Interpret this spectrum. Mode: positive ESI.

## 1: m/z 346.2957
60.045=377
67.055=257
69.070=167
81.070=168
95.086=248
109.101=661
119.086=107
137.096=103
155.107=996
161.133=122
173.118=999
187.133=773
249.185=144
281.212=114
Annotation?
The ion is C19H40NO4+. Confidence 0.92. RT 302 s.
Peaks: 60.045 C2H6NO+; 67.055 C5H7+; 69.070 C5H9+; 81.070 C6H9+; 95.086 C7H11+; 109.101 C8H13+; 119.086 C9H11+; 137.096 C9H13O+; 155.107 C9H15O2+; 161.133 C12H17+; 173.118 C9H17O3+; 187.133 C10H19O3+

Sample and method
Organism: Mus musculus
Acquired on: Q Exactive
Preparation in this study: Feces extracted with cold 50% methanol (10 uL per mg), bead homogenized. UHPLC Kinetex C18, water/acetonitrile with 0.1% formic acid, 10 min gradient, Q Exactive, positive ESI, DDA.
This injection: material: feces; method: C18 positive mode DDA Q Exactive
Data set: Maternal Infant Mouse Antibiotics
